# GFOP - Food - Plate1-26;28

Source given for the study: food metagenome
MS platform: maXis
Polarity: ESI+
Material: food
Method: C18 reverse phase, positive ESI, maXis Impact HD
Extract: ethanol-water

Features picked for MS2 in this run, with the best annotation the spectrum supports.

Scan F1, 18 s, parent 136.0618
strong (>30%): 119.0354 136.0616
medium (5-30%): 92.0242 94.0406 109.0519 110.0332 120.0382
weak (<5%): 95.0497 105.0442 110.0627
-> Composition C5H6N5+; not identified further.
Fragment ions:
  92.0242 C4H2N3+ loss of CH4N2
  94.0406 C4H4N3+ loss of CH2N2
  119.0354 C5H3N4+ loss of NH3
  136.0616 C5H6N5+ precursor

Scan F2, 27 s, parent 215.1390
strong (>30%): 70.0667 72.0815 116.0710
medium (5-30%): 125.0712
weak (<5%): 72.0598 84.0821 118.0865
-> Putatively Valylproline (C10H18N2O3, [M+H]+): CC(C)C(N)C(=O)N1CCCC1C(=O)O Isomers are not excluded.
Fragment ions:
  72.0815 C4H10N+ valine immonium
  116.0710 C5H10NO2+ from *N1CCCC1C(=O)O
  118.0865 C5H12NO2+ loss of C5H7NO
  125.0712 C6H9N2O+ loss of C4H10O2

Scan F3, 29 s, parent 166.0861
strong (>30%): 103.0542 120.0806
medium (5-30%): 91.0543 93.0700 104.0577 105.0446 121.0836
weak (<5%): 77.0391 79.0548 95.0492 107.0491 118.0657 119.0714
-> Level 2: Phenylalanine | C9H11NO2 | [M+H]+ | NC(Cc1ccccc1)C(=O)O A positional isomer or stereoisomer could give the same spectrum.
Fragment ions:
  79.0548 C6H7+ from *c1ccccc1
  91.0543 C7H7+ benzyl/tropylium
  93.0700 C7H9+ from *Cc1ccccc1
  95.0492 C6H7O+ loss of C3H5NO
  103.0542 C8H7+ loss of CH5NO2
  118.0657 C8H8N+ loss of CH4O2
  120.0806 C8H10N+ phenylalanine immonium

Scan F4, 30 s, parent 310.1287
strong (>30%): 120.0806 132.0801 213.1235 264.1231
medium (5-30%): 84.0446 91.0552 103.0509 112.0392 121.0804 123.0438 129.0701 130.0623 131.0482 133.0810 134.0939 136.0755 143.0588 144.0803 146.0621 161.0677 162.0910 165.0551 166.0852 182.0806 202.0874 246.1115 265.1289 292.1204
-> Composition C15H20NO6+; not identified further.
Fragment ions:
  84.0446 C4H6NO+
  91.0552 C7H7+
  112.0392 C5H6NO2+
  120.0806 C8H10N+
  123.0438 C7H7O2+
  129.0701 C10H9+
  131.0482 C9H7O+
  132.0801 C9H10N+
  136.0755 C8H10NO+
  144.0803 C10H10N+
  162.0910 C10H12NO+
  165.0551 C9H9O3+
  166.0852 C9H12NO2+
  182.0806 C9H12NO3+
  246.1115 C14H16NO3+ loss of CH2O2 + H2O
  264.1231 C14H18NO4+ loss of CH2O2

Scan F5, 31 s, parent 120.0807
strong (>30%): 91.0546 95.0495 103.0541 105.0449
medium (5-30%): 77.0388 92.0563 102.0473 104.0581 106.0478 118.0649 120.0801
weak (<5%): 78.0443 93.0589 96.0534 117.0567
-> Composition C8H10N+; not identified further. May be an in-source fragment.
Fragment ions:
  77.0388 C6H5+ loss of C2H5N
  91.0546 C7H7+ loss of CH3N
  102.0473 C8H6+•
  103.0541 C8H7+ loss of NH3
  120.0801 C8H10N+ precursor

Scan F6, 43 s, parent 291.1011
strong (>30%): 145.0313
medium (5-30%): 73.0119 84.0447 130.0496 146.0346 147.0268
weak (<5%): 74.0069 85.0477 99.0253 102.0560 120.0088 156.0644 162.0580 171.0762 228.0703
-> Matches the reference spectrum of Glutamyl-S-allylcysteine. Formula C11H18N2O5S, ion [M+H]+, structure C=CCSCC(NC(=O)CCC(N)C(=O)O)C(=O)O. Regioisomers cannot be ruled out by MS2.
Fragment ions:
  84.0447 C4H6NO+
  99.0253 C5H7S+
  130.0496 C5H8NO3+ from *C(=O)CCC(N)C(=O)O
  145.0313 C6H9O2S+ from *C(CSCC=C)C(=O)O
  162.0580 C6H12NO2S+ from *NC(CSCC=C)C(=O)O

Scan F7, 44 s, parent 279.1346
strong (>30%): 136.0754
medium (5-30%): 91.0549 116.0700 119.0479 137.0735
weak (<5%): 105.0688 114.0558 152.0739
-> Formula C14H18N2O4, ion [M+H]+. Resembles tyrosyl-proline (C(=O)(C(N)Cc1ccc(O)cc1)N1CCCC1C(=O)O) but not peak for peak; possibly an isomer. Class: Organic acids and derivatives > Carboxylic acids and derivatives.
Fragment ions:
  91.0549 C7H7+
  114.0558 C5H8NO2+
  116.0700 C5H10NO2+
  136.0754 C8H10NO+

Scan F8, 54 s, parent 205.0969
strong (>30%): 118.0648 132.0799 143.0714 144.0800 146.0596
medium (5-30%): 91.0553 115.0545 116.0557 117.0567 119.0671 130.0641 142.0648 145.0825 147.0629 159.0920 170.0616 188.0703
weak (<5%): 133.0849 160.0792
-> C11H12N2O2, seen as [M+H]+. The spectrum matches Tryptophan, C(=O)(O)C(N)Cc1c[nH]c2ccccc12 (MSI level 2).
Fragment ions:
  115.0545 C9H7+ loss of C2H6N2O2
  117.0567 C8H7N+•
  118.0648 C8H8N+ from *c1c[nH]c2ccccc12
  130.0641 C9H8N+ indolylmethyl (quinolinium)
  132.0799 C9H10N+ from *Cc1c[nH]c2ccccc12
  142.0648 C10H8N+ loss of CH5NO2
  144.0800 C10H10N+ loss of CH3NO2
  146.0596 C9H8NO+ loss of C2H5NO
  159.0920 C10H11N2+ tryptophan immonium
  188.0703 C11H10NO2+ loss of NH3

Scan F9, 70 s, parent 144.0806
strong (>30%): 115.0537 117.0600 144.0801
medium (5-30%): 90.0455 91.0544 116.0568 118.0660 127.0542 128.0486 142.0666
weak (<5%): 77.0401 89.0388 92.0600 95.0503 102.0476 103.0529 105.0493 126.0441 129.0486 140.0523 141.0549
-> Composition C10H10N+; not identified further. This ion alone may not settle the call.
Fragment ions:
  89.0388 C7H5+ loss of C3H5N
  91.0544 C7H7+ loss of C3H3N
  115.0537 C9H7+ loss of CH3N
  127.0542 C10H7+ loss of NH3
  128.0486 C9H6N+ loss of CH4
  144.0801 C10H10N+ precursor

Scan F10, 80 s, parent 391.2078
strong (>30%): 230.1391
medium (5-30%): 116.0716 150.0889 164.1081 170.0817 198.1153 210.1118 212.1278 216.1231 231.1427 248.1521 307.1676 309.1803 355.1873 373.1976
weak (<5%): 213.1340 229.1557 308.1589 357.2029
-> Ion C17H31N2O8+, likely [M+H]+ of C17H30N2O8; structure open. Class: Carboxylic acids and derivatives.
Possible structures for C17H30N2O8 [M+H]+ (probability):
  0.17 CC(C)CC(NCC(=O)C(O)C(O)C(O)CO)C(=O)N1CCCC1C(=O)O (in silico)
  0.03 CCC(C)C(NCC(=O)C(O)C(O)C(O)CO)C(=O)N1CCCC1C(=O)O (in silico)
  0.80 not listed
Fragment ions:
  170.0817 C8H12NO3+
  210.1118 C11H16NO3+
  212.1278 C11H18NO3+
  216.1231 C10H18NO4+
  229.1557 C11H21N2O3+
  230.1391 C11H20NO4+
  309.1803 C16H25N2O4+ loss of CH6O4
  355.1873 C17H27N2O6+ loss of 2 H2O
  373.1976 C17H29N2O7+ loss of H2O

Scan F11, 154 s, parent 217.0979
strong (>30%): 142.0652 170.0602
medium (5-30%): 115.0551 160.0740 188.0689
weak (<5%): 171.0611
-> Ion C12H13N2O2+, likely [M+H]+ of C12H12N2O2; structure open.
Possible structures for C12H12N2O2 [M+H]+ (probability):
  0.10 2,3,4,5-tetrahydro-1H-pyrido[4,3-b]indole-6-carboxylic acid, O=C(O)c1cccc2c3c([nH]c12)CCNC3
  0.90 not listed
Fragment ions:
  115.0551 C9H7+
  142.0652 C10H8N+ loss of C2H5NO2
  170.0602 C11H8NO+ loss of CH5NO

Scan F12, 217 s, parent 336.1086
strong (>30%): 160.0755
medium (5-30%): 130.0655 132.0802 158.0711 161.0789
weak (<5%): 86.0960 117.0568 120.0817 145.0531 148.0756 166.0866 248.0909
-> Composition C16H18NO7+; not identified further.
Possible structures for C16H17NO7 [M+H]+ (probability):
  0.42 COc1cccc2[nH]cc(CC3(O)C(=O)OC4C(O)COC43O)c12
  0.10 COn1cc(CC2(O)C(=O)OC3C(O)COC32O)c2ccccc21
  0.48 not listed
Fragment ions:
  130.0655 C9H8N+
  132.0802 C9H10N+
  160.0755 C10H10NO+

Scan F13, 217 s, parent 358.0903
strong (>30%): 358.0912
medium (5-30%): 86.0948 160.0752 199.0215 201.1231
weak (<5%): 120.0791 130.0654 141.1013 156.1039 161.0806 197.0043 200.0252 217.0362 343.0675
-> Composition C16H17NNaO7+; not identified further. This ion alone may not settle the call.
Fragment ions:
  120.0791 C6H11NNa+
  130.0654 C9H8N+
  160.0752 C10H10NO+
  199.0215 C6H8NaO6+
  343.0675 C15H14NNaO7+•
  358.0912 C16H17NNaO7+ precursor

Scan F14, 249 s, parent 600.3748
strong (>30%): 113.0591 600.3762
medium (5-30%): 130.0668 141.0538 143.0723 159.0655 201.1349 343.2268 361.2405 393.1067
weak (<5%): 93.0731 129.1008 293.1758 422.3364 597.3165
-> Unknown.

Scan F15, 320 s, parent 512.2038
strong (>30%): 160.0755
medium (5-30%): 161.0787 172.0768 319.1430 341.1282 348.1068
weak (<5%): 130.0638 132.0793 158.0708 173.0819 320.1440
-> Unassigned.

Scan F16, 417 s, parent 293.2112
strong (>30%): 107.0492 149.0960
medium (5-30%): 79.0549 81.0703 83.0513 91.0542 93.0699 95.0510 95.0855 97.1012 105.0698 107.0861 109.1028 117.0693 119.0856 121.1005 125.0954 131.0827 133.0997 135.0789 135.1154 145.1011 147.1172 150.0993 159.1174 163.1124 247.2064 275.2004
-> Ion C18H29O3+, likely [M+H]+ of C18H28O3; structure open.
Fragment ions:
  79.0549 C6H7+
  81.0703 C6H9+
  91.0542 C7H7+
  93.0699 C7H9+
  95.0855 C7H11+
  97.1012 C7H13+
  105.0698 C8H9+
  107.0492 C7H7O+
  107.0861 C8H11+
  117.0693 C9H9+
  119.0856 C9H11+
  121.1005 C9H13+
  125.0954 C8H13O+
  145.1011 C11H13+
  147.1172 C11H15+
  149.0960 C10H13O+
  159.1174 C12H15+
  163.1124 C11H15O+
  247.2064 C17H27O+ loss of CH2O2
  275.2004 C18H27O2+ loss of H2O

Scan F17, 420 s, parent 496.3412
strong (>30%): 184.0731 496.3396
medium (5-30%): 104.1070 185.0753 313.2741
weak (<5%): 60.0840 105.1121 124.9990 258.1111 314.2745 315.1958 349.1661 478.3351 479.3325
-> Fragments are those of a lysophosphatidylcholine. Mass fits LPC 16:0, C24H50NO7P, as [M+H]+.
Fragment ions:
  104.1070 C5H14NO+
  124.9990 C2H6O4P+
  184.0731 C5H15NO4P+
  313.2741 C19H37O3+
  496.3396 C24H51NO7P+ precursor

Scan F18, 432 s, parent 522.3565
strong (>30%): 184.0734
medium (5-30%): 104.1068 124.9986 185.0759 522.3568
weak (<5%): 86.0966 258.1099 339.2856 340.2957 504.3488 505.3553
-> LPC 18:1, C26H52NO7P, [M+H]+; lysophosphatidylcholine by its class-specific fragments. Double-bond position and branching are not determined.
Fragment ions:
  104.1068 C5H14NO+
  184.0734 C5H15NO4P+
  522.3568 C26H53NO7P+ precursor
